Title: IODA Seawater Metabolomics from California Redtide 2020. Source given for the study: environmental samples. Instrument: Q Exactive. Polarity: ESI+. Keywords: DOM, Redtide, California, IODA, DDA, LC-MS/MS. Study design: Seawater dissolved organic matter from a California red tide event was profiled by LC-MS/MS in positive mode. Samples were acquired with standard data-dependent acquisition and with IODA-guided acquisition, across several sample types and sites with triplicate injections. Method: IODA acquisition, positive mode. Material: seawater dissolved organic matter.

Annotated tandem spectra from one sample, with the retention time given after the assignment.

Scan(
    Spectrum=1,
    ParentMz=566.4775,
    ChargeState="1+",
    ms2=[(76.040,0.08,"C2H6NO2+"),(81.071,0.08,"C6H9+"),(83.086,0.06,"C6H11+"),(90.055,1.00,"C3H8NO2+"),(95.086,0.07,"C7H11+"),(97.102,0.06,"C7H13+"),(121.101,0.09),(312.253,0.07),(326.269,0.42,"C19H36NO3+"),(344.280,0.10,"C19H38NO4+")]
)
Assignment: Likely formula C34H63NO5 ([M+H]+, ion C34H64NO5+). Class: Carboxylic acids and derivatives. Retention 12.0 min.
Structure candidates for C34H63NO5 [M+H]+, most likely first: COC(=O)CNC(=O)CC(CCCCCCCCCCC(C)C)OC(=O)CCC=CCCCCCCCC(C)C (in silico) (14%); other (86%)

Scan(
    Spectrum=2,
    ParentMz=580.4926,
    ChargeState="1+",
    ms2=[(81.070,0.07,"C6H9+"),(83.086,0.07,"C6H11+"),(90.056,1.00,"C3H8NO2+"),(95.086,0.07,"C7H11+"),(121.101,0.06),(135.117,0.07,"C10H15+"),(237.222,0.07,"C16H29O+"),(326.269,0.33,"C19H36NO3+"),(340.284,0.13,"C20H38NO3+"),(344.280,0.09,"C19H38NO4+")]
)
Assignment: The ion is C35H66NO5+. Class: Carboxylic acids and derivatives. Retention 10.9 min.

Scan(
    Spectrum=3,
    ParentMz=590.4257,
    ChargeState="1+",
    ms2=[(85.102,0.21,"C6H13+"),(89.060,1.00),(104.107,0.22),(121.065,0.30,"C8H9O+"),(133.086,0.69),(147.080,0.16,"C10H11O+"),(165.091,0.22,"C10H13O2+"),(247.206,0.29,"C17H27O+"),(291.232,0.34,"C19H31O2+"),(573.399,0.15,"C31H57O9+ (loss of NH3)")]
)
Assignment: The ion is C31H60NO9+. Class: Phenol ethers. Retention 10.6 min.

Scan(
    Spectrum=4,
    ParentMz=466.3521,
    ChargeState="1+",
    ms2=[(105.070,0.15,"C8H9+"),(107.086,0.12,"C8H11+"),(123.081,1.00),(127.075,0.21,"C7H11O2+"),(127.112,0.16,"C8H15O+"),(135.117,0.28,"C10H15+"),(175.148,0.40,"C13H19+"),(219.138,0.19,"C14H19O2+"),(291.195,0.36,"C18H27O3+"),(431.316,0.17,"C27H43O4+ (loss of H2O + NH3)")]
)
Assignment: Ion formula probably C27H48NO5+. Retention 10.8 min.

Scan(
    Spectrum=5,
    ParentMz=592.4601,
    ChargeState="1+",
    ms2=[(81.070,0.11,"C6H9+"),(83.086,0.05,"C6H11+"),(95.086,0.13,"C7H11+"),(109.101,0.12,"C8H13+"),(124.006,0.41,"C2H6NO3S+"),(252.268,0.12,"C17H34N+"),(334.241,1.00,"C17H36NO3S+"),(352.251,0.68,"C17H38NO4S+"),(556.439,0.14,"C32H62NO4S+ (loss of 2 H2O)"),(574.450,0.25,"C32H64NO5S+ (loss of H2O)")]
)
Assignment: Likely formula C32H65NO6S ([M+H]+, ion C32H66NO6S+). Class: Fatty Acyls. Retention 10.4 min.
Structure candidates for C32H65NO6S [M+H]+, most likely first: CC(C)CCCCCCCCCCCC(O)C(CS(=O)(=O)O)NC(=O)C(O)CCCCCCCCCCC(C)C (23%); CCCCCCCCCCCCCCC(O)C(CS(=O)(=O)O)NC(=O)C(O)CCCCCCCCCCCCC (3%); other (74%)

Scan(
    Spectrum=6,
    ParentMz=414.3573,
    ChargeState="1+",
    ms2=[(81.070,0.05,"C6H9+"),(83.086,0.15,"C6H11+"),(85.102,0.04,"C6H13+"),(95.086,0.05,"C7H11+"),(97.102,0.20,"C7H13+"),(102.055,0.14,"C4H8NO2+"),(104.071,1.00,"C4H10NO2+"),(111.117,0.10,"C8H15+"),(293.285,0.10,"C20H37O+"),(396.348,0.11,"C24H46NO3+ (loss of H2O)")]
)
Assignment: The ion is C24H48NO4+. Class: Carboxylic acids and derivatives. Retention 11.1 min.

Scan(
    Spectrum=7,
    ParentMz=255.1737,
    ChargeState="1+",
    ms2=[(79.055,0.10,"C6H7+"),(107.086,0.21,"C8H11+"),(109.065,0.13,"C7H9O+"),(117.070,0.10,"C9H9+"),(135.081,1.00),(173.132,0.11,"C13H17+ (loss of C5H6O)"),(196.125,0.10),(197.132,0.09,"C15H17+ (loss of C3H6O)"),(211.148,0.33,"C16H19+ (loss of C2H4O)"),(255.174,0.23,"precursor")]
)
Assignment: The ion is C18H23O+. Retention 10.6 min.

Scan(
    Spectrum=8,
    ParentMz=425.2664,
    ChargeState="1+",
    ms2=[(81.071,0.17,"C6H9+"),(95.086,0.15,"C7H11+"),(105.070,0.11,"C8H9+"),(107.086,0.15,"C8H11+"),(109.102,0.14,"C8H13+"),(119.086,0.10,"C9H11+"),(121.101,0.12),(135.117,0.11,"C10H15+"),(231.099,0.14,"C12H16NaO3+"),(425.268,1.00,"precursor")]
)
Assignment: Likely formula C25H38O4 ([M+Na]+, ion C25H38NaO4+). Retention 10.3 min.

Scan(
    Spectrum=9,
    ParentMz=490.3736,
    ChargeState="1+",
    ms2=[(104.107,1.00,"C5H14NO+"),(132.102,0.19,"C6H14NO2+"),(490.374,0.86,"precursor")]
)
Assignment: The ion is C26H52NO7+. Retention 10.6 min.

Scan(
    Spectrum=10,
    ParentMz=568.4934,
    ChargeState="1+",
    ms2=[(81.071,0.04,"C6H9+"),(83.086,0.06,"C6H11+"),(90.055,1.00,"C3H8NO2+"),(97.102,0.06,"C7H13+"),(121.102,0.06),(135.117,0.05,"C10H15+"),(237.221,0.11,"C16H29O+"),(266.248,0.04,"C17H32NO+"),(326.269,0.40,"C19H36NO3+"),(344.280,0.14,"C19H38NO4+")]
)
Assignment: The ion is C34H66NO5+. Class: Carboxylic acids and derivatives. Retention 11.4 min.

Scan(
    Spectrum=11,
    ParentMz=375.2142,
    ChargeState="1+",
    ms2=[(81.071,0.29,"C6H9+"),(95.086,0.29,"C7H11+"),(107.086,0.21,"C8H11+"),(109.101,0.25,"C8H13+"),(121.102,0.23),(137.096,0.26,"C9H13O+"),(147.117,0.18,"C11H15+"),(159.117,0.20,"C12H15+"),(318.180,0.27,"C17H27NaO4+•"),(375.214,1.00,"precursor")]
)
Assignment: Likely formula C20H32O5 ([M+Na]+, ion C20H32NaO5+). Retention 10.3 min.
Structure candidates for C20H32O5 [M+Na]+, most likely first: Thromboxane A2, CCCCCC(O)C=CC1OC2CC(O2)C1CC=CCCCC(=O)O (12%); other (88%)

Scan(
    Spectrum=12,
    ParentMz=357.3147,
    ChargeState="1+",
    ms2=[(81.070,0.80,"C6H9+"),(83.050,0.37,"C5H7O+"),(93.070,0.27,"C7H9+"),(95.086,0.63,"C7H11+"),(107.086,0.35,"C8H11+"),(109.102,1.00,"C8H13+"),(119.086,0.27,"C9H11+"),(121.101,0.22),(135.117,0.22,"C10H15+"),(357.316,0.28,"precursor")]
)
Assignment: The ion is C25H41O+. Retention 11.5 min.

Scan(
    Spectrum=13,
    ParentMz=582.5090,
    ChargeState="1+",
    ms2=[(81.070,0.08,"C6H9+"),(90.055,1.00,"C3H8NO2+"),(95.086,0.09,"C7H11+"),(97.102,0.07,"C7H13+"),(121.101,0.06),(135.117,0.05,"C10H15+"),(233.227,0.05,"C17H29+"),(280.264,0.05,"C18H34NO+"),(340.285,0.52,"C20H38NO3+"),(358.295,0.17,"C20H40NO4+")]
)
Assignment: The ion is C35H68NO5+. Retention 12.2 min.
